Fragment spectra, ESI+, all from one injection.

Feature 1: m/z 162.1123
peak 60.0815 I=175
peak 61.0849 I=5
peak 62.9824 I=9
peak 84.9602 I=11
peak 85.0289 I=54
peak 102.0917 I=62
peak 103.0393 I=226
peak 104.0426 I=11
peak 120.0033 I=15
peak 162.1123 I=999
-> Composition C7H16NO3+; not identified further. RT = 0.3 min.
Fragment ions: 60.0815 C3H10N+; 85.0289 C4H5O2+; 102.0917 C5H12NO+; 103.0393 C4H7O3+; 162.1123 C7H16NO3+ (precursor)

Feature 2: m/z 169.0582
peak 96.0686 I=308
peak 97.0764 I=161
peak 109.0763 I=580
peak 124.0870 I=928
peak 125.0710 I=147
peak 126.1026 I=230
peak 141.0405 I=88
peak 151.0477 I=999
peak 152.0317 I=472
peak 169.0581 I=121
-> Glutamine, NC(=O)CCC(N)C(=O)O; C5H10N2O3, [M+Na]+. No standard was run. RT = 0.3 min.
Fragment ions: 151.0477 C5H8N2NaO2+; 152.0317 C5H7NNaO3+; 169.0581 C5H10N2NaO3+ (precursor)
Ranked candidates for C5H10N2O3 [M+Na]+: 0.93 Glutamine, NC(=O)CCC(N)C(=O)O; 0.07 other

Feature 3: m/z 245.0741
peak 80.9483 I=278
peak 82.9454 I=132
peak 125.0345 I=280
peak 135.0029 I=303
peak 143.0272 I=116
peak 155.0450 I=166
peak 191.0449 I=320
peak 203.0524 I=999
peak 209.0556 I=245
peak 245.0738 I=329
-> C7H14N2NaO6+; most likely C7H14N2O6 as [M+Na]+. No structure assigned. Likely class: Organooxygen compounds. This ion alone may not settle the call. RT = 0.3 min.
Fragment ions: 125.0345 C5H5N2O2+; 135.0029 C2H3N2O5+; 155.0450 C6H7N2O3+; 203.0524 C6H12NaO6+; 245.0738 C7H14N2NaO6+ (precursor)

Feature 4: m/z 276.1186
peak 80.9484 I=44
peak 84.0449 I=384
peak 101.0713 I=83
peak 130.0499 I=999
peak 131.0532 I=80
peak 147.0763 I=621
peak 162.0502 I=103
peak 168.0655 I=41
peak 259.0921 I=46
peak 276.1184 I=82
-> Composition C10H18N3O6+; not identified further. RT = 0.3 min.
Fragment ions: 84.0449 C4H6NO+; 101.0713 C4H9N2O+; 130.0499 C5H8NO3+; 147.0763 C5H11N2O3+; 162.0502 C4H8N3O4+; 168.0655 C8H10NO3+; 259.0921 C10H15N2O6+; 276.1184 C10H18N3O6+ (precursor)

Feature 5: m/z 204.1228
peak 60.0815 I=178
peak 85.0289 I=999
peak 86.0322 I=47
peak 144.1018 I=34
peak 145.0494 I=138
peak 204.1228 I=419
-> Composition C9H18NO4+; not identified further. RT = 0.3 min.
Fragment ions: 60.0815 C3H10N+; 85.0289 C4H5O2+; 145.0494 C6H9O4+; 204.1228 C9H18NO4+ (precursor)

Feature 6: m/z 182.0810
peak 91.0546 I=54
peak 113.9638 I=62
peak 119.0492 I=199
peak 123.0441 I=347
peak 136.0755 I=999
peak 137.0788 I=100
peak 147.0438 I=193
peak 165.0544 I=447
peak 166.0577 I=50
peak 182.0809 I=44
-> Level 2: Tyrosine | C9H11NO3 | [M+H]+ | NC(Cc1ccc(O)cc1)C(=O)O. RT = 0.3 min.
Fragment ions: 91.0546 C7H7+; 119.0492 C8H7O+; 123.0441 C7H7O2+; 136.0755 C8H10NO+; 147.0438 C9H7O2+; 165.0544 C9H9O3+; 182.0809 C9H12NO3+ (precursor)

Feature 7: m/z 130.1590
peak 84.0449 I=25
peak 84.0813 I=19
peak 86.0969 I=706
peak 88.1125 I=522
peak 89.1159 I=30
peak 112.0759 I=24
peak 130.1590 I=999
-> Composition C8H20N+; not identified further. Likely class: Organonitrogen compounds. RT = 0.4 min.
Fragment ions: 86.0969 C5H12N+; 88.1125 C5H14N+; 130.1590 C8H20N+ (precursor)

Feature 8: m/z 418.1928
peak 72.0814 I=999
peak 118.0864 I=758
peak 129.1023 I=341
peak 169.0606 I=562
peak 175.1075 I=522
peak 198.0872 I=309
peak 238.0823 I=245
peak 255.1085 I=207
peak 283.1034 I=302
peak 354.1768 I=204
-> C16H28N5O8+; most likely C16H27N5O8 as [M+H]+. No structure assigned. Likely class: Polypeptides. RT = 0.4 min.
Fragment ions: 72.0814 C4H10N+; 118.0864 C5H12NO2+; 129.1023 C6H13N2O+; 169.0606 C7H9N2O3+; 175.1075 C7H15N2O3+; 198.0872 C8H12N3O3+; 238.0823 C10H12N3O4+; 255.1085 C10H15N4O4+; 283.1034 C11H15N4O5+; 354.1768 C15H24N5O5+
Ranked candidates for C16H27N5O8 [M+H]+: 0.21 CC(C)C(NC(=O)CNC(=O)CNC(=O)CNC(=O)C(N)CCC(=O)O)C(=O)O (in silico); 0.79 other

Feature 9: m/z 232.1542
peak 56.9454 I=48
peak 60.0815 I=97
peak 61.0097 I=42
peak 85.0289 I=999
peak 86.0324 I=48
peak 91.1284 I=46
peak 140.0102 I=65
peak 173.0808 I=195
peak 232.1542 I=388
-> CAR 4:0, C11H21NO4, [M+H]+; acylcarnitine by its class-specific fragments. RT = 0.6 min.
Fragment ions: 60.0815 C3H10N+; 85.0289 C4H5O2+; 173.0808 C8H13O4+; 232.1542 C11H22NO4+ (precursor)

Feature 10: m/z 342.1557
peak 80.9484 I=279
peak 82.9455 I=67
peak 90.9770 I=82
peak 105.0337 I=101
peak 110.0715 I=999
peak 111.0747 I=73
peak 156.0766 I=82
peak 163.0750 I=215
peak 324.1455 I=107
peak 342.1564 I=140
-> Composition C17H20N5O3+; not identified further. RT = 0.6 min.
Fragment ions: 105.0337 C7H5O+; 110.0715 C5H8N3+; 156.0766 C6H10N3O2+; 163.0750 C10H11O2+; 324.1455 C17H18N5O2+; 342.1564 C17H20N5O3+ (precursor)

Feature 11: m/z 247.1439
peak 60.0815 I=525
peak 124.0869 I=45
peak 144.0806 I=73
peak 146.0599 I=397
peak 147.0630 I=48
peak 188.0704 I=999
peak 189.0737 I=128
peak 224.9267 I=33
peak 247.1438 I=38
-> Putatively Hypaphorine (C14H18N2O2, [M+H]+): C[N+](C)(C)C(Cc1c[nH]c2ccccc12)C(=O)[O-]. RT = 1.6 min.
Fragment ions: 60.0815 C3H10N+ protonated trimethylamine; 144.0806 C10H10N+; 146.0599 C9H8NO+; 188.0704 C11H10NO2+; 247.1438 C14H19N2O2+ (precursor)

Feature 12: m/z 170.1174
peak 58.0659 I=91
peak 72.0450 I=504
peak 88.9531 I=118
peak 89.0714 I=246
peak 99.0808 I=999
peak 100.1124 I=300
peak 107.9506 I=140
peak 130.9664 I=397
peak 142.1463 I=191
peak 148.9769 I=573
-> C9H16NO2+; most likely C9H15NO2 as [M+H]+. No structure assigned. RT = 2.0 min.
Fragment ions: 58.0659 C3H8N+; 72.0450 C3H6NO+; 99.0808 C6H11O+; 100.1124 C6H14N+
Ranked candidates for C9H15NO2 [M+H]+: 0.24 Diacetone acrylamide, C=CC(=O)NC(C)(C)CC(C)=O; 0.05 N-prop-2-enoylhexanamide, C=CC(=O)NC(=O)CCCCC; 0.71 other

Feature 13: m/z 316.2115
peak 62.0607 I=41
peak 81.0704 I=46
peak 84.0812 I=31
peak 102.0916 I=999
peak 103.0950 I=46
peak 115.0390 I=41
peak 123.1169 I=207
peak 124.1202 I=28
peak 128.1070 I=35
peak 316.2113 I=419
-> C16H30NO5+; most likely C16H29NO5 as [M+H]+. No structure assigned. RT = 2.1 min.
Fragment ions: 62.0607 C2H8NO+; 81.0704 C6H9+; 102.0916 C5H12NO+; 115.0390 C5H7O3+; 123.1169 C9H15+; 316.2113 C16H30NO5+ (precursor)
Ranked candidates for C16H29NO5 [M+H]+: 0.11 COC(=O)CCC(=O)OCCN1C(C)(C)CC(O)CC1(C)C; 0.03 CC1(C)CC(OC(=O)CCCC(=O)O)CC(C)(C)N1CCO (in silico); 0.03 COC(=O)CCC(=O)OC1CC(C)(C)N(CCO)C(C)(C)C1 (in silico); 0.83 other

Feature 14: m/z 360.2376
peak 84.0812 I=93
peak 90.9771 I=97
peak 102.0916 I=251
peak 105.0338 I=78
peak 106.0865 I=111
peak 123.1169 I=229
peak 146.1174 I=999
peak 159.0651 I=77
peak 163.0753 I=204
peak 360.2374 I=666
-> C18H34NO6+; most likely C18H33NO6 as [M+H]+. No structure assigned. RT = 2.4 min.
Fragment ions: 84.0812 C5H10N+; 102.0916 C5H12NO+; 105.0338 C7H5O+; 106.0865 C4H12NO2+; 123.1169 C9H15+; 146.1174 C7H16NO2+; 159.0651 C7H11O4+; 163.0753 C10H11O2+; 360.2374 C18H34NO6+ (precursor)
Ranked candidates for C18H33NO6 [M+H]+: 0.04 COC(=O)CCC(=O)OC1CC(C)(C)N(OCC(C)(C)O)C(C)(C)C1; 0.03 CC(C)(O)CON1C(C)(C)CC(OC(=O)CCCC(=O)O)CC1(C)C; 0.03 CC1(C)CC(O)CC(C)(C)N1CCOCCOC(=O)CCCC(=O)O (in silico); 0.90 other

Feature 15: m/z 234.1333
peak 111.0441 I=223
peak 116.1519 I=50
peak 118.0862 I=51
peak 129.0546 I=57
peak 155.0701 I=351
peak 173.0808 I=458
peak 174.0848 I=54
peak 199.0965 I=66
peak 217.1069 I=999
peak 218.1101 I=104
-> Composition C10H20NO5+; not identified further. RT = 2.7 min.
Fragment ions: 111.0441 C6H7O2+; 129.0546 C6H9O3+; 155.0701 C8H11O3+; 173.0808 C8H13O4+; 199.0965 C10H15O4+; 217.1069 C10H17O5+

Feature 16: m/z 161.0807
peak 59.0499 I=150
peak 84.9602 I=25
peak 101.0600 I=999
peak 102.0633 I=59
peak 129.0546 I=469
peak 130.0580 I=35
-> C7H13O4+; most likely C7H12O4 as [M+H]+. No structure assigned. RT = 2.7 min.
Fragment ions: 59.0499 C3H7O+; 101.0600 C5H9O2+; 129.0546 C6H9O3+
Ranked candidates for C7H12O4 [M+H]+: 0.37 Dimethyl glutarate, COC(=O)CCCC(=O)OC; 0.04 Methyl hexanedioate, COC(=O)CCCCC(=O)O; 0.03 dimethyl 2-methylbutanedioate, COC(=O)CC(C)C(=O)OC; 0.56 other

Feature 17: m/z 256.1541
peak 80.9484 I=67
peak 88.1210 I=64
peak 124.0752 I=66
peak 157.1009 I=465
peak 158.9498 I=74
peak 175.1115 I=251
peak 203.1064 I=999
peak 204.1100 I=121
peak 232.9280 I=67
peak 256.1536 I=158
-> C13H22NO4+; most likely C13H18O4 as [M+NH4]+. No structure assigned. RT = 2.8 min.
Fragment ions: 157.1009 C12H13+; 175.1115 C12H15O+; 203.1064 C13H15O2+; 256.1536 C13H22NO4+ (precursor)

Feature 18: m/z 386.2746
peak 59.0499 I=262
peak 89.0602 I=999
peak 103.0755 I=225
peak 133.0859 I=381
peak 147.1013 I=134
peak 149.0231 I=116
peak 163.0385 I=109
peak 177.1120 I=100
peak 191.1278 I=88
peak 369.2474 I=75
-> C17H40NO8+; most likely C17H36O8 as [M+NH4]+. No structure assigned. Likely class: Organooxygen compounds. RT = 2.8 min.
Fragment ions: 59.0499 C3H7O+; 89.0602 C4H9O2+; 103.0755 C5H11O2+; 133.0859 C6H13O3+; 147.1013 C7H15O3+; 177.1120 C8H17O4+; 191.1278 C9H19O4+; 369.2474 C17H37O8+

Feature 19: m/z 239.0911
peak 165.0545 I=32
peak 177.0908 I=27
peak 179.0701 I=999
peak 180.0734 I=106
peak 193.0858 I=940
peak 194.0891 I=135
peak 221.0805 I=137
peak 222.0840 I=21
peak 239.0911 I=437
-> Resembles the [M+H-H2O]+ spectrum of 3-hydroxy-4,6-nonadienoic acid (CCC=CC=CC(O)CC(=O)O, m/z 153.0910); the precursor differs by +C3H2O3. Ion formula C12H15O5+. The scaffold is a hypothesis. RT = 2.9 min.
Fragment ions: 165.0545 C9H9O3+; 179.0701 C10H11O3+; 193.0858 C11H13O3+; 221.0805 C12H13O4+; 239.0911 C12H15O5+ (precursor)

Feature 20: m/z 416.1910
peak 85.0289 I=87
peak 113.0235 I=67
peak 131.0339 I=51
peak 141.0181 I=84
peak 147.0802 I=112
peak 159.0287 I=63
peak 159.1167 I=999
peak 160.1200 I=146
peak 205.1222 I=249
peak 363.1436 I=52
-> C19H30NO9+; most likely C19H26O9 as [M+NH4]+. No structure assigned. RT = 2.9 min.
Fragment ions: 85.0289 C4H5O2+; 113.0235 C5H5O3+; 131.0339 C5H7O4+; 141.0181 C6H5O4+; 147.0802 C10H11O+; 159.0287 C6H7O5+; 159.1167 C12H15+; 205.1222 C13H17O2+; 363.1436 C19H23O7+

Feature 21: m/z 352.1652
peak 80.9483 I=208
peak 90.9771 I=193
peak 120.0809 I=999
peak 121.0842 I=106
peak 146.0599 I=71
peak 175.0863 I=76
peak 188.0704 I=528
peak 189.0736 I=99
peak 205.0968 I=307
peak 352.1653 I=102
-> H-phe-trp-oh, NC(Cc1ccccc1)C(=O)NC(Cc1c[nH]c2ccccc12)C(=O)O or a close isomer (C20H21N3O3, [M+H]+). Likely class: Carboxylic acids and derivatives. RT = 2.9 min.
Fragment ions: 120.0809 C8H10N+; 146.0599 C9H8NO+; 175.0863 C10H11N2O+; 188.0704 C11H10NO2+; 205.0968 C11H13N2O2+; 352.1653 C20H22N3O3+ (precursor)
Ranked candidates for C20H21N3O3 [M+H]+: 0.99 H-phe-trp-oh, NC(Cc1ccccc1)C(=O)NC(Cc1c[nH]c2ccccc12)C(=O)O; 0.01 other

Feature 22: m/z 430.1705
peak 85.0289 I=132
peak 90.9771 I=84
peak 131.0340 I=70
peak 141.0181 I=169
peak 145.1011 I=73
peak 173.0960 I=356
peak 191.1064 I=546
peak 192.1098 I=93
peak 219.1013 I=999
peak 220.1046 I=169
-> C19H28NO10+; most likely C19H24O10 as [M+NH4]+. No structure assigned. RT = 3.0 min.
Fragment ions: 85.0289 C4H5O2+; 131.0340 C5H7O4+; 141.0181 C6H5O4+; 145.1011 C11H13+; 173.0960 C12H13O+; 191.1064 C12H15O2+; 219.1013 C13H15O3+
Ranked candidates for C19H24O10 [M+NH4]+: 0.14 CC(Cc1ccc(C(C)C(=O)OC2OC(C(=O)O)C(O)C(O)C2O)cc1)C(=O)O; 0.04 CC(Cc1ccc(C(C)C(=O)O)cc1)C(=O)OC1OC(C(=O)O)C(O)C(O)C1O (in silico); 0.82 other

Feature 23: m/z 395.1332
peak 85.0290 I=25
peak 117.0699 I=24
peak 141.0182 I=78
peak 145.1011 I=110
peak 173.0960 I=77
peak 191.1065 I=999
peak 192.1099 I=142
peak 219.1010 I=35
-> Composition C19H23O9+; not identified further. RT = 3.0 min.
Fragment ions: 141.0182 C6H5O4+; 145.1011 C11H13+; 173.0960 C12H13O+; 191.1065 C12H15O2+

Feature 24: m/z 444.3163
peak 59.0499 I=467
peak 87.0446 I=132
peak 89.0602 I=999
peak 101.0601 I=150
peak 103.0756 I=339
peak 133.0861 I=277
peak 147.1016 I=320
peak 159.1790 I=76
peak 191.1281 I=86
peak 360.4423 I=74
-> C20H46NO9+; most likely C20H42O9 as [M+NH4]+. No structure assigned. RT = 3.1 min.
Fragment ions: 59.0499 C3H7O+; 87.0446 C4H7O2+; 89.0602 C4H9O2+; 101.0601 C5H9O2+; 103.0756 C5H11O2+; 133.0861 C6H13O3+; 147.1016 C7H15O3+; 191.1281 C9H19O4+

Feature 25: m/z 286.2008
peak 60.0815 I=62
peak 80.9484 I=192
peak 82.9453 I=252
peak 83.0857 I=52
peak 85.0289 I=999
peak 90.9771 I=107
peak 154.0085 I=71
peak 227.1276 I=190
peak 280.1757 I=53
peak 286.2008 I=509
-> acylcarnitine; CAR 8:1; C15H27NO4; [M+H]+. RT = 3.2 min.
Fragment ions: 60.0815 C3H10N+; 83.0857 C6H11+; 85.0289 C4H5O2+; 227.1276 C12H19O4+; 286.2008 C15H28NO4+ (precursor)

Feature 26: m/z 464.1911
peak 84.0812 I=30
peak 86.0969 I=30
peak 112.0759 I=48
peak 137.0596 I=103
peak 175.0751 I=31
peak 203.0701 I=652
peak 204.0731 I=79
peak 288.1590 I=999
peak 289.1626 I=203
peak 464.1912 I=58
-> C23H30NO9+; most likely C23H29NO9 as [M+H]+. No structure assigned. RT = 3.3 min.
Fragment ions: 112.0759 C6H10NO+; 137.0596 C8H9O2+; 203.0701 C12H11O3+; 288.1590 C17H22NO3+; 464.1912 C23H30NO9+ (precursor)
Ranked candidates for C23H29NO9 [M+H]+: 0.21 COc1cc(C=CC=CC(=O)N2CCCCC2)ccc1OC1OC(C(=O)O)C(O)C(O)C1O (in silico); 0.03 COc1ccc(C=CC=CC(=O)N2CCCCC2)cc1OC1OC(C(=O)O)C(O)C(O)C1O (in silico); 0.76 other

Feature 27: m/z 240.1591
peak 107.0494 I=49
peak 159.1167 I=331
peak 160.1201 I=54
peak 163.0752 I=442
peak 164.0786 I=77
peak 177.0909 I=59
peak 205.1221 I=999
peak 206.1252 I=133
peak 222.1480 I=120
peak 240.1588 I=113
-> Composition C13H22NO3+; not identified further. RT = 3.4 min.
Fragment ions: 107.0494 C7H7O+; 159.1167 C12H15+; 163.0752 C10H11O2+; 177.0909 C11H13O2+; 205.1221 C13H17O2+; 222.1480 C13H20NO2+; 240.1588 C13H22NO3+ (precursor)

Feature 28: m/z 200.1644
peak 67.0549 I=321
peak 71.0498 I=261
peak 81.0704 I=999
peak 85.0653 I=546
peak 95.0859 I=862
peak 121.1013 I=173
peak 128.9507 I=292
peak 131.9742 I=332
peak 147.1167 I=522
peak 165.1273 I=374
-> Composition C11H22NO2+; not identified further. RT = 3.4 min.
Fragment ions: 67.0549 C5H7+; 71.0498 C4H7O+; 81.0704 C6H9+; 85.0653 C5H9O+; 95.0859 C7H11+; 121.1013 C9H13+; 147.1167 C11H15+; 165.1273 C11H17O+

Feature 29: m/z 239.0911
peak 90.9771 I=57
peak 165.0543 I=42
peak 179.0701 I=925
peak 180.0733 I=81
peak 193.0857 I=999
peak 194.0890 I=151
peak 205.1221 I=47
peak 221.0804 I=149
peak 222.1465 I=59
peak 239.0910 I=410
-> C12H15O5+; most likely C12H14O5 as [M+H]+. No structure assigned. RT = 3.4 min.
Fragment ions: 165.0543 C9H9O3+; 179.0701 C10H11O3+; 193.0857 C11H13O3+; 221.0804 C12H13O4+; 239.0910 C12H15O5+ (precursor)
Ranked candidates for C12H14O5 [M+H]+: 0.19 3-carboxy-4-methyl-5-propylene-2-furanpropanoic acid, CC=Cc1oc(CCC(=O)O)c(C(=O)O)c1C; 0.14 3,4-dimethyl-5-carboxyethyl-2-furanacrylic acid, Cc1c(C=CC(=O)O)oc(CCC(=O)O)c1C; 0.04 CC1=CC(=O)C(CC(=O)O)(CC(=O)O)C(C)=C1; 0.03 CC1=CC=C(C)C(CC(=O)O)(CC(=O)O)C1=O; 0.60 other

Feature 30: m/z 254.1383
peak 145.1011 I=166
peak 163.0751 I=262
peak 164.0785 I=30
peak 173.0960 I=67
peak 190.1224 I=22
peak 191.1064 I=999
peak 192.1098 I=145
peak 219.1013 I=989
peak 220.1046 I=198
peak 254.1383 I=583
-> Ibuprofen carboxy acid, CC(Cc1ccc(C(C)C(=O)O)cc1)C(=O)O; C13H16O4, [M+NH4]+. No standard was run. Likely class: Phenylpropanoic acids. RT = 3.5 min.
Fragment ions: 145.1011 C11H13+; 163.0751 C10H11O2+; 173.0960 C12H13O+; 191.1064 C12H15O2+; 219.1013 C13H15O3+; 254.1383 C13H20NO4+ (precursor)
Ranked candidates for C13H16O4 [M+NH4]+: 0.92 Ibuprofen carboxy acid, CC(Cc1ccc(C(C)C(=O)O)cc1)C(=O)O; 0.08 other

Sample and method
Source: Homo sapiens
Mass spectrometer: Q Exactive
Material: blood plasma
Study: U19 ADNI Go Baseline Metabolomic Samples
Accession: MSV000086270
